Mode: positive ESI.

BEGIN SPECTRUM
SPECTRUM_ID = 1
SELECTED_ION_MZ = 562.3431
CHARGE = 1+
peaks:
87.0441 : 33 <C4H7O2+>
89.0585 : 15 <C4H9O2+>
131.0708 : 2 <C6H11O3+>
133.0852 : 16 <C6H13O3+>
144.1066 : 2
177.1155 : 9
199.1244 : 3
219.0626 : 2
219.1226 : 5 <C10H19O5+>
221.1427 : 4
263.1512 : 3
309.1955 : 3
321.1611 : 3
346.1510 : 2
352.2068 : 4
380.1111 : 2
406.2132 : 3
455.1781 : 3
500.2217 : 3
545.3112 : 31
546.3172 : 6
547.3274 : 4
558.1284 : 2
559.2599 : 4
559.3184 : 3
559.8016 : 2
560.2894 : 2
562.3422 : 100 <C24H52NO13+ precursor>
END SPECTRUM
Ion formula C24H52NO13+; adduct and structure open. Likely class: Organooxygen compounds. Observed at 196 s.

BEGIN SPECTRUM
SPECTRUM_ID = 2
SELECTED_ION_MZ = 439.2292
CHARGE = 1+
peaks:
81.0695 : 2 <C6H9+>
83.0848 : 1 <C6H11+>
85.0677 : 1
89.0593 : 1 <C4H9O2+>
107.0865 : 1
121.1003 : 4 <C9H13+>
135.1159 : 1 <C10H15+>
147.1160 : 1 <C11H15+>
149.1325 : 2 <C11H17+>
175.1475 : 1 <C13H19+>
177.1635 : 4 <C13H21+>
195.1741 : 1 <C13H23O+>
213.1294 : 1
245.9293 : 2
259.1656 : 3 <C15H24NaO2+>
260.1730 : 2
293.3008 : 1
319.1875 : 16 <C17H28NaO4+>
320.1926 : 3
377.1847 : 1
377.2276 : 4 <C20H34NaO5+ (CH2O3 lost)>
379.1559 : 1
379.2081 : 15 <C19H32NaO6+ (C2H4O2 lost)>
380.2052 : 3
415.1826 : 1
433.1855 : 1
437.2544 : 8
439.2284 : 100 <C21H36NaO8+ precursor>
END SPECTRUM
Ion C21H36NaO8+, likely [M+Na]+ of C21H36O8; structure open. Likely class: Carboxylic acids and derivatives. Observed at 347 s.

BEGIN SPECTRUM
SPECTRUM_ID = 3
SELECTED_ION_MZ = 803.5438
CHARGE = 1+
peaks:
171.1375 : 12 <C10H19O2+>
243.2224 : 3
307.2065 : 2
309.2574 : 2
310.2641 : 3
337.2134 : 3
355.2691 : 4
356.2640 : 2
373.2687 : 8 <C22H38NaO3+>
391.2849 : 6 <C24H39O4+>
392.2822 : 5
399.7534 : 3
409.2128 : 3
413.2660 : 100
414.2683 : 23
431.2751 : 7
518.8146 : 2
551.1597 : 3
615.6287 : 2
703.4260 : 3
719.4823 : 3
740.3158 : 3
799.3575 : 5
799.4628 : 4
800.3453 : 4
800.4882 : 3
801.4099 : 4
803.5512 : 14
END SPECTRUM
Ion formula C48H76NaO8+; adduct and structure open. Likely class: Steroids and steroid derivatives. Observed at 309 s.

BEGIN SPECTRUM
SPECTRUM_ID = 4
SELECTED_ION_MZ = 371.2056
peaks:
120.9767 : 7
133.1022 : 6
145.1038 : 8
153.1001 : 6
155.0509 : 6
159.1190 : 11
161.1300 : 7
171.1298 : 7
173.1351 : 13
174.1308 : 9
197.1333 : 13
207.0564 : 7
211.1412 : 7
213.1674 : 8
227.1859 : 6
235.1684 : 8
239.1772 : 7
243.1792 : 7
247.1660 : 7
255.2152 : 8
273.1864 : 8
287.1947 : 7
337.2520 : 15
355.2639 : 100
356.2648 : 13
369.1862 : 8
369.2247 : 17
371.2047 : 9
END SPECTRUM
No confident match or formula. Observed at 285 s.

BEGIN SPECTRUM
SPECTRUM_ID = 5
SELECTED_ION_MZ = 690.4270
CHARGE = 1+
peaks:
87.0454 : 2
89.0602 : 8 <C4H9O2+>
125.0959 : 2
133.0856 : 12 <C6H13O3+>
134.0893 : 1
177.1122 : 2
197.1195 : 2
215.1284 : 58 <C11H19O4+>
216.1319 : 7
217.1346 : 1
221.1352 : 2
241.1458 : 2
243.1437 : 1
259.1540 : 11 <C13H23O5+>
285.1639 : 2
303.1817 : 5
347.2065 : 2
391.2337 : 3
479.2835 : 1
507.2805 : 1
573.3757 : 2
655.3931 : 8
656.3885 : 3
657.3962 : 3
673.3999 : 12 <C31H61O15+ (NH3 lost)>
674.4111 : 3
675.3961 : 2
690.4269 : 100 <C31H64NO15+ precursor>
END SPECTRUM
Ion C31H64NO15+, likely [M+NH4]+ of C31H60O15; structure open. Observed at 241 s.
Ranked candidates for C31H60O15 [M+NH4]+: 19% O=C(O)CCCCCCCC(=O)OCCOCCOCCOCCOCCOCCOCCOCCOCCOCCOCCO (in silico) | 81% none of these

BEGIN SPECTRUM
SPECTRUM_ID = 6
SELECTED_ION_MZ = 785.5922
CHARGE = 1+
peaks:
119.0919 : 3
133.1004 : 4
134.0725 : 4
145.1005 : 4
167.0359 : 3
179.0888 : 3
195.1363 : 7 <C12H19O2+>
201.1645 : 4 <C15H21+>
241.2006 : 3
259.1385 : 3
276.2026 : 4
281.1956 : 5 <C13H29O6+>
283.1290 : 3
289.2196 : 4
296.2360 : 3
339.1677 : 3
339.2643 : 4
357.2788 : 100 <C24H37O2+>
358.2851 : 35
359.2775 : 4 <C20H39O5+>
375.2888 : 6 <C24H39O3+>
376.2832 : 7
395.2328 : 5
423.2148 : 4 <C26H31O5+>
471.3054 : 4
723.3222 : 5
727.9475 : 4
783.3394 : 24
END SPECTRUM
Ion formula C48H81O8+; adduct and structure open. Likely class: Steroids and steroid derivatives. Observed at 322 s.
Ranked candidates for C24H40O4 [2M+H]+: 30% ChenoDeoxyCholic acid, CC(CCC(=O)O)C1CCC2C3C(O)CC4CC(O)CCC4(C)C3CCC12C | 19% Deoxycholic acid, CC(CCC(=O)O)C1CCC2C3CCC4CC(O)CCC4(C)C3CC(O)C12C | 13% Hyodeoxycholic acid, CC(CCC(=O)O)C1CCC2C3CC(O)C4CC(O)CCC4(C)C3CCC12C | 7% 1beta,3alpha-Dihydroxy-5beta-cholan-24-oic Acid, CC(CCC(=O)O)C1CCC2C3CCC4CC(O)CC(O)C4(C)C3CCC12C | 5% CC12CCC3C4(C)CCC(O)CC4CC(O)C3(C)C1CCC2CCCC(=O)O | 26% none of these

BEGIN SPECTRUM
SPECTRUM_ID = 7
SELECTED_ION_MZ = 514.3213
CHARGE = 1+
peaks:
80.0547 : 12
87.0428 : 15
89.0598 : 100 <C4H9O2+>
102.0675 : 13
124.0806 : 16
133.0856 : 67 <C6H13O3+>
144.0771 : 11
146.0918 : 14
155.0976 : 15
166.0903 : 20
175.0959 : 8 <C8H15O4+>
177.1120 : 36
188.1043 : 27
199.1245 : 10
210.1162 : 10
215.1281 : 53 <C11H19O4+>
216.1286 : 11
217.1111 : 6
221.1389 : 22 <C10H21O5+>
243.1544 : 9
259.1539 : 10 <C13H23O5+>
479.2865 : 17 <C23H43O10+ (H2O + NH3 lost)>
480.2874 : 6
497.2976 : 16 <C23H45O11+ (NH3 lost)>
498.3039 : 8
511.2756 : 10
511.6172 : 11
514.3266 : 22 <C23H48NO11+ precursor>
END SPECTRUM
Ion C23H48NO11+, likely [M+NH4]+ of C23H44O11; structure open. Observed at 232 s.
Ranked candidates for C23H44O11 [M+NH4]+: 18% O=C(O)CCCCCCCC(=O)OCCOCCOCCOCCOCCOCCOCCO (in silico) | 82% none of these

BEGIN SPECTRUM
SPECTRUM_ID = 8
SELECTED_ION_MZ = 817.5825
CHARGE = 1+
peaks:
199.1505 : 2
213.1656 : 5
227.1392 : 2
227.1797 : 3
259.1703 : 3
261.1839 : 2
319.2415 : 2
337.2494 : 5
355.2632 : 100 <C24H35O2+>
356.2662 : 25
357.2719 : 4
373.2731 : 54 <C24H37O3+>
374.2782 : 17
391.2872 : 6
781.5515 : 2
799.5756 : 4
800.5761 : 4
817.5848 : 23 <C48H81O10+ precursor>
END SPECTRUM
Ion formula C48H81O10+; adduct and structure open. Likely class: Steroids and steroid derivatives. Observed at 282 s.

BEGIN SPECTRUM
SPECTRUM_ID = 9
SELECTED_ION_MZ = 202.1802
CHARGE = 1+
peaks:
85.1009 : 3 <C6H13+>
86.0601 : 1
90.0548 : 3 <C3H8NO2+>
137.9648 : 1
156.1766 : 6
174.1844 : 37 <C10H24NO+ (CO lost)>
184.1689 : 16 <C11H22NO+ (H2O lost)>
184.2082 : 3
185.1710 : 6
195.9010 : 2
202.1803 : 100 <C11H24NO2+ precursor>
END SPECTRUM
Ion C11H24NO2+, likely [M+H]+ of C11H23NO2; structure open. Observed at 264 s.
Ranked candidates for C11H23NO2 [M+H]+: 18% CCCCCCCCN(C=O)CCO (in silico) | 82% none of these

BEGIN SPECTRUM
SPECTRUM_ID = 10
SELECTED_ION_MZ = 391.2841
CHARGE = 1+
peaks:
93.0693 : 4
107.0864 : 4
133.1007 : 5
145.1013 : 9 <C11H13+>
147.1157 : 9
149.1359 : 4
161.1309 : 5
175.1481 : 3
187.1474 : 3
199.1513 : 6
203.1787 : 3
215.1783 : 8 <C16H23+>
241.1579 : 3
247.1709 : 4
261.1806 : 4
309.2575 : 17 <C23H33+ (CH6O4 lost)>
310.2625 : 4
327.2696 : 33 <C23H35O+ (CH2O2 + H2O lost)>
328.2704 : 6
337.2537 : 13 <C24H33O+ (3 H2O lost)>
338.2546 : 4
355.2634 : 62 <C24H35O2+ (2 H2O lost)>
356.2662 : 13
373.2723 : 100 <C24H37O3+ (H2O lost)>
374.2795 : 21 <C24H38O3+•>
388.2353 : 4
389.2393 : 25
391.2845 : 34 <C24H39O4+ precursor>
END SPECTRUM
[M+H]+ of C24H38O4. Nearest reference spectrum 12-Ketolithocholic acid, CC(CCC(=O)O)C1CCC2C3CCC4CC(O)CCC4(C)C3CC(=O)C12C; the fit is partial, so an isomer is as likely. The spectrum does not separate it from 3a,7k-chenodeoxy-cholic-acid (CC(CCC(=O)O)C1CCC2C3C(=O)CC4CC(O)CCC4(C)C3CCC12C). Belongs to Lipids and lipid-like molecules / Steroids and steroid derivatives. Observed at 297 s.

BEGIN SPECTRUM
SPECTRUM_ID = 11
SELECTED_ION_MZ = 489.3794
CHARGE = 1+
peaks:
85.0891 : 3
99.0796 : 4
135.1256 : 3
138.0644 : 3
163.1515 : 2
171.0403 : 3
176.1513 : 2
191.1777 : 3
223.2409 : 3
237.0821 : 3
239.1406 : 2
246.9613 : 2
251.8963 : 4
255.2306 : 3
265.0624 : 2
293.2927 : 3
305.2051 : 2
311.2948 : 100 <C20H39O2+>
312.2956 : 18
313.3015 : 5
318.2509 : 2
337.3138 : 5
369.2249 : 2
451.0407 : 2
451.3121 : 3
471.4839 : 4
487.2982 : 3
487.3602 : 10
END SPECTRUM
Ion C27H53O7+, likely [M+H]+ of C27H52O7; structure open. Observed at 508 s.
Ranked candidates for C27H52O7 [M+H]+: 23% CCCCCCCCCCCCCCCCCC(=O)OCCOCCOCCOCCC(=O)O | 4% CCCCCCCCCCCCCCCCCC(=O)OCCOCCOCCOCC(=O)OC | 73% none of these

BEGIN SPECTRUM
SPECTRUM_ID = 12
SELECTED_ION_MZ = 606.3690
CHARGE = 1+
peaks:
87.0437 : 39 <C4H7O2+>
88.0505 : 4
89.0586 : 13 <C4H9O2+>
117.0876 : 2
132.0793 : 2
133.0858 : 16 <C6H13O3+>
135.0216 : 2
175.0985 : 3
177.1118 : 9
178.1109 : 3
219.1200 : 2
221.1379 : 5 <C10H21O5+>
223.0682 : 2
236.9285 : 2
263.1495 : 4 <C12H23O6+>
283.1801 : 4
299.1932 : 3
333.0666 : 2 <C9H17O13+>
427.1258 : 2
551.3069 : 5
568.2797 : 2
568.3390 : 2
589.3378 : 22
590.3563 : 7
603.3152 : 3
603.8219 : 7
604.3262 : 4
606.3687 : 100 <C26H56NO14+ precursor>
END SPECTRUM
Ion C26H56NO14+, likely [M+NH4]+ of C26H52O14; structure open. Observed at 199 s.
Ranked candidates for C26H52O14 [M+NH4]+: 18% CC(=O)OCCOCCOCCOCCOCCOCCOCCOCCOCCOCCOCCOCCO (in silico) | 4% COC(=O)CCOCCOCCOCCOCCOCCOCCOCCOCCOCCOCCOCCO | 78% none of these

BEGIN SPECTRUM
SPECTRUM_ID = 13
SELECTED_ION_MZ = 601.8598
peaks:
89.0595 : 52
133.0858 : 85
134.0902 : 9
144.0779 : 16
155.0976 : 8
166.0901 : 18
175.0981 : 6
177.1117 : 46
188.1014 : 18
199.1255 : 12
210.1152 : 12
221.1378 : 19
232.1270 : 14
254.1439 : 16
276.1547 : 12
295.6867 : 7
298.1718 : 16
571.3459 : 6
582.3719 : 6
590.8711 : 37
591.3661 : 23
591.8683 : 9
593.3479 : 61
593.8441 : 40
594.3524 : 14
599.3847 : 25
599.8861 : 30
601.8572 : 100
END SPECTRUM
Unassigned. Observed at 219 s.

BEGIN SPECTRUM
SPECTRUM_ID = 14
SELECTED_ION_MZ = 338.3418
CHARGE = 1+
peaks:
81.0703 : 3 <C6H9+>
83.0853 : 4 <C6H11+>
85.1002 : 2 <C6H13+>
95.0844 : 3 <C7H11+>
97.1007 : 4 <C7H13+>
111.0793 : 2 <C7H11O+>
111.1168 : 2 <C8H15+>
114.0911 : 2 <C6H12NO+>
121.1005 : 2 <C9H13+>
123.1158 : 1 <C9H15+>
125.0956 : 2 <C8H13O+>
125.1316 : 2 <C9H17+>
128.1056 : 2
135.1164 : 3 <C10H15+>
139.1140 : 2
142.1202 : 2
149.1321 : 2 <C11H17+>
170.1544 : 2 <C10H20NO+>
184.1697 : 2 <C11H22NO+>
226.2181 : 2
240.2314 : 2 <C15H30NO+ (C7H14 lost)>
268.2662 : 1
282.2802 : 2 <C18H36NO+ (C4H8 lost)>
303.3048 : 6 <C22H39+ (H2O + NH3 lost)>
304.3099 : 2
321.3148 : 14 <C22H41O+ (NH3 lost)>
322.3177 : 3
338.3417 : 100 <C22H44NO+ precursor>
END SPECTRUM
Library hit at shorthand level: FA 22:1 amide | C22H43NO | [M+H]+. Belongs to fatty acid amide. Observed at 502 s.

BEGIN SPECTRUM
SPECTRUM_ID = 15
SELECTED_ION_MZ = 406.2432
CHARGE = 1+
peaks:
93.0679 : 6
107.0851 : 28 <C8H11+>
121.0987 : 3
123.0539 : 2
127.0819 : 2
133.1005 : 4 <C10H13+>
147.1166 : 5 <C11H15+>
149.1322 : 100 <C11H17+>
150.1332 : 13
151.1137 : 2
163.1481 : 5 <C12H19+>
165.1706 : 2
181.1668 : 2
189.1632 : 7 <C14H21+>
209.1508 : 12
267.1953 : 7 <C16H27O3+>
269.1745 : 9 <C15H25O4+>
269.2295 : 3
270.1828 : 2
306.2420 : 2
327.2182 : 6
328.2343 : 5
329.1951 : 48 <C17H29O6+ (C2H7NO2 lost)>
330.2038 : 4
331.2029 : 4
349.1999 : 5
END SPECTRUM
Ion C19H36NO8+, likely [M+NH4]+ of C19H32O8; structure open. Likely class: Carboxylic acids and derivatives. Observed at 315 s.

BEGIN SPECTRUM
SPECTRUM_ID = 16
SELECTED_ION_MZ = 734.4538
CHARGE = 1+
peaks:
89.0600 : 9 <C4H9O2+>
133.0845 : 16
153.0907 : 3
177.1102 : 4
197.1174 : 3
214.1471 : 4
215.0899 : 3
215.1265 : 78 <C11H19O4+>
216.1266 : 7
239.1461 : 4
259.1529 : 13 <C13H23O5+>
260.1596 : 4
303.1781 : 11 <C15H27O6+>
303.2071 : 4
347.2025 : 6
348.2104 : 6
391.2307 : 4 <C19H35O8+>
428.2165 : 3
479.2949 : 4
547.3387 : 4
617.3867 : 4 <C32H57O11+>
647.5203 : 4
699.4162 : 6 <C33H63O15+ (H2O + NH3 lost)>
717.4186 : 9
717.4492 : 9
718.4203 : 7 <C32H64NO16+ (CH4 lost)>
730.9233 : 3
734.4514 : 100 <C33H68NO16+ precursor>
END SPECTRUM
Ion C33H68NO16+, likely [M+NH4]+ of C33H64O16; structure open. Observed at 243 s.
Ranked candidates for C33H64O16 [M+NH4]+: 19% O=C(O)CCCCCCCC(=O)OCCOCCOCCOCCOCCOCCOCCOCCOCCOCCOCCOCCO (in silico) | 81% none of these

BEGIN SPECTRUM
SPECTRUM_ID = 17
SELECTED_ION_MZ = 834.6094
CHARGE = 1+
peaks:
181.1175 : 2
199.1515 : 3
211.1459 : 3
213.1651 : 3
245.1516 : 4 <C16H21O2+>
247.1693 : 4 <C16H23O2+>
337.2524 : 7 <C24H33O+>
355.2642 : 100 <C24H35O2+>
356.2665 : 28
357.2686 : 4
373.2735 : 53 <C24H37O3+>
374.2805 : 11 <C24H38O3+•>
375.2850 : 2
391.2880 : 7
426.3203 : 41 <C24H44NO5+>
427.3250 : 11
428.3311 : 2
431.2750 : 32 <C33H35+>
432.2825 : 5
449.2889 : 4 <C26H41O6+>
465.2530 : 2
817.5781 : 25 <C48H81O10+ (NH3 lost)>
818.5876 : 15 <C48H82O10+•>
819.5850 : 3
834.6030 : 3 <C48H84NO10+ precursor>
END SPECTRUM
Ion formula C48H84NO10+; adduct and structure open. Likely class: Steroids and steroid derivatives. Observed at 284 s.

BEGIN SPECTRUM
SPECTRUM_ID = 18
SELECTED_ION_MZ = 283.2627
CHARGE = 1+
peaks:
81.0693 : 18 <C6H9+>
83.0864 : 37
85.0996 : 36
95.0844 : 16 <C7H11+>
97.0658 : 19
97.1001 : 14 <C7H13+>
109.1017 : 35 <C8H13+>
111.1170 : 19 <C8H15+>
121.0997 : 22
125.0934 : 23
125.1320 : 17 <C9H17+>
135.1161 : 19 <C10H15+>
137.1322 : 21 <C10H17+>
139.1106 : 32 <C9H15O+>
149.1388 : 16
153.1240 : 16
163.1499 : 18
167.1427 : 44 <C11H19O+>
177.1631 : 15
181.1604 : 29
191.1769 : 20
195.1750 : 29 <C13H23O+ (C5H12O lost)>
209.1890 : 16 <C14H25O+ (C4H10O lost)>
247.2419 : 77 <C18H31+ (2 H2O lost)>
248.2457 : 15
265.2529 : 100 <C18H33O+ (H2O lost)>
266.2573 : 19
283.2662 : 47
END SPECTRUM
Ion formula C18H35O2+; adduct and structure open. Observed at 388 s.

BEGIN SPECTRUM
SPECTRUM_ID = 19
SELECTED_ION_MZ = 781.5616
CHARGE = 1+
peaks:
89.0595 : 2
133.0842 : 3
145.1010 : 5 <C11H13+>
171.1379 : 17 <C10H19O2+>
199.1480 : 3
201.1623 : 2
213.1658 : 4
215.1766 : 3
309.2576 : 40 <C23H33+>
310.2596 : 8
319.2441 : 3
337.2521 : 12 <C24H33O+>
338.2534 : 3
355.2638 : 41 <C24H35O2+>
356.2656 : 13
373.2741 : 50 <C24H37O3+>
374.2781 : 12
391.2845 : 100 <C24H39O4+>
392.2875 : 22
393.2960 : 3
778.5102 : 11
779.3436 : 3
779.5191 : 7
END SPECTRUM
Ion formula C48H77O8+; adduct and structure open. Likely class: Steroids and steroid derivatives. Observed at 308 s.

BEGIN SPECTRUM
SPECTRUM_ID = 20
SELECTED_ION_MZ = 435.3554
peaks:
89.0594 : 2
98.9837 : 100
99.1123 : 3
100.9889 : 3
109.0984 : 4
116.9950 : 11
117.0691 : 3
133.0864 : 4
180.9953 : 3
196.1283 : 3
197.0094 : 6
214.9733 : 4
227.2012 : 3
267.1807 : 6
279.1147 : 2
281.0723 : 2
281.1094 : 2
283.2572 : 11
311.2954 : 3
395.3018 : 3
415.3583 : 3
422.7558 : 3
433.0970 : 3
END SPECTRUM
Unassigned. Observed at 496 s.

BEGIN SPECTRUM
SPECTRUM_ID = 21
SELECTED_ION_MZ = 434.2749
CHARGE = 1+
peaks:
81.0689 : 12 <C6H9+>
95.0846 : 22 <C7H11+>
107.0840 : 16
119.0868 : 5
121.1002 : 17 <C9H13+>
135.1144 : 31
175.1441 : 6
177.1627 : 100 <C13H21+>
177.2021 : 10
178.1662 : 25
178.9511 : 6
217.1970 : 16
237.1849 : 27 <C15H25O2+>
245.1862 : 7
251.2063 : 5
297.2054 : 77 <C17H29O4+>
298.2126 : 10
313.2193 : 5
317.2035 : 10
321.1971 : 6
355.2540 : 11
357.2267 : 90 <C19H33O6+ (C2H7NO2 lost)>
358.2312 : 30
359.2263 : 7
371.2366 : 6
375.2156 : 21
377.2252 : 10
434.2762 : 10 <C21H40NO8+ precursor>
END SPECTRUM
Ion C21H40NO8+, likely [M+NH4]+ of C21H36O8; structure open. Likely class: Carboxylic acids and derivatives. Observed at 346 s.
Ranked candidates for C21H36O8 [M+NH4]+: 7% [7-acetyloxy-4,4-bis(3-acetyloxypropyl)heptyl] acetate, CC(=O)OCCCC(CCCOC(C)=O)(CCCOC(C)=O)CCCOC(C)=O | 5% [(2S,3S,4R)-2,3,4-triacetyloxytridecyl] acetate, CCCCCCCCCC(OC(C)=O)C(OC(C)=O)C(COC(C)=O)OC(C)=O | 88% none of these

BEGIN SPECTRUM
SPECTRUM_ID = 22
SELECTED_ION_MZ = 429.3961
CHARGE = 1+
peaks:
81.0701 : 5 <C6H9+>
109.1002 : 100 <C8H13+>
110.1032 : 5
127.1106 : 20 <C8H15O+>
128.1132 : 3
161.0598 : 2
165.0924 : 3
221.1168 : 3
267.2684 : 9 <C18H35O+>
325.8158 : 2
336.3238 : 6
393.3733 : 21 <C26H49O2+ (2 H2O lost)>
394.4666 : 2
411.3809 : 10 <C26H51O3+ (H2O lost)>
427.2975 : 4
END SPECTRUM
Ion C26H53O4+, likely [M+H]+ of C26H52O4; structure open. Likely class: Fatty Acyls. Observed at 501 s.

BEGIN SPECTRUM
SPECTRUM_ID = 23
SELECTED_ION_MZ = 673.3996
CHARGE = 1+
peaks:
89.0592 : 9 <C4H9O2+>
133.0860 : 26 <C6H13O3+>
177.1115 : 6
190.1246 : 5
192.0987 : 6
197.1170 : 13 <C11H17O3+>
213.1100 : 3
215.1274 : 100 <C11H19O4+>
216.1319 : 9
221.1339 : 11
259.1539 : 16 <C13H23O5+>
285.1452 : 3
303.1778 : 12 <C15H27O6+>
347.2098 : 9
391.2407 : 4
434.2455 : 4
435.2568 : 6 <C21H39O9+>
470.1784 : 5
479.2794 : 6
486.9475 : 5
518.2204 : 4
538.3427 : 4
655.2852 : 5
655.3897 : 34 <C31H59O14+ (H2O lost)>
656.4028 : 8
657.4057 : 4
670.3799 : 4
673.4078 : 19
END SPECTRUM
Ion C31H61O15+, likely [M+H]+ of C31H60O15; structure open. Observed at 242 s.
Ranked candidates for C31H60O15 [M+H]+: 22% O=C(O)CCCCCCCC(=O)OCCOCCOCCOCCOCCOCCOCCOCCOCCOCCOCCO (in silico) | 78% none of these

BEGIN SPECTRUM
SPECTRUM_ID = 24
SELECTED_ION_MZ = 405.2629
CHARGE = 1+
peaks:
119.0842 : 7
145.1013 : 8
155.0878 : 5
167.0812 : 6
171.1152 : 9
183.1140 : 5
195.1158 : 6 <C15H15+>
209.1305 : 9
211.1561 : 5
223.1476 : 5
241.1161 : 8
243.1349 : 5
249.1642 : 5
305.2245 : 22 <C23H29+>
323.2354 : 27 <C23H31O+ (CH6O4 lost)>
325.2499 : 10 <C23H33O+ (CH4O4 lost)>
333.2176 : 9
351.2303 : 77 <C24H31O2+ (3 H2O lost)>
352.2349 : 21
353.2417 : 13
369.2404 : 67 <C24H33O3+ (2 H2O lost)>
370.2491 : 11 <C24H34O3+•>
371.2574 : 17
387.2531 : 100 <C24H35O4+ (H2O lost)>
388.2555 : 29
389.2689 : 23
403.2294 : 14
405.2610 : 19 <C24H37O5+ precursor>
END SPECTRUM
Formula C24H36O5, ion [M+H]+. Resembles 3a-7,12-diketo-cholanic-acid (CC(CCC(=O)O)C1CCC2C3C(=O)CC4CC(O)CCC4(C)C3CC(=O)C12C) but not peak for peak; possibly an isomer. (Lipids and lipid-like molecules / Steroids and steroid derivatives). Observed at 251 s.

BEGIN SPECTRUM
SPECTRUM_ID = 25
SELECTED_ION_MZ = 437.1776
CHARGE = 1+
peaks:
105.0321 : 1
124.1220 : 1
131.0859 : 1 <C10H11+>
133.1008 : 1 <C10H13+>
142.0767 : 2 <C11H10+•>
147.1181 : 1
157.1019 : 2
175.1116 : 5 <C12H15O+>
176.1157 : 2
177.1168 : 1
191.1539 : 1
223.1267 : 1
235.1323 : 11 <C14H19O3+>
236.1344 : 2
239.1577 : 1
243.1570 : 4
266.1302 : 1
317.1361 : 5
360.2686 : 1
373.1750 : 1
377.1563 : 16 <C18H26NaO7+ (C2H4O2 lost)>
378.1617 : 3
379.1598 : 1
390.0571 : 2
419.2926 : 1
428.2296 : 1
435.2791 : 1
437.1778 : 100 <C20H30NaO9+ precursor>
END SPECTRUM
Ion formula C20H30NaO9+; adduct and structure open. Observed at 258 s.

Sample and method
Organism or sample type: Homo sapiens
Acquired on: maXis
Study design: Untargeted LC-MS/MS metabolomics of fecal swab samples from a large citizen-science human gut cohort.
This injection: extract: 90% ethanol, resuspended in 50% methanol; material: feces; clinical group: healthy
Project: AmericanGut3K dataset
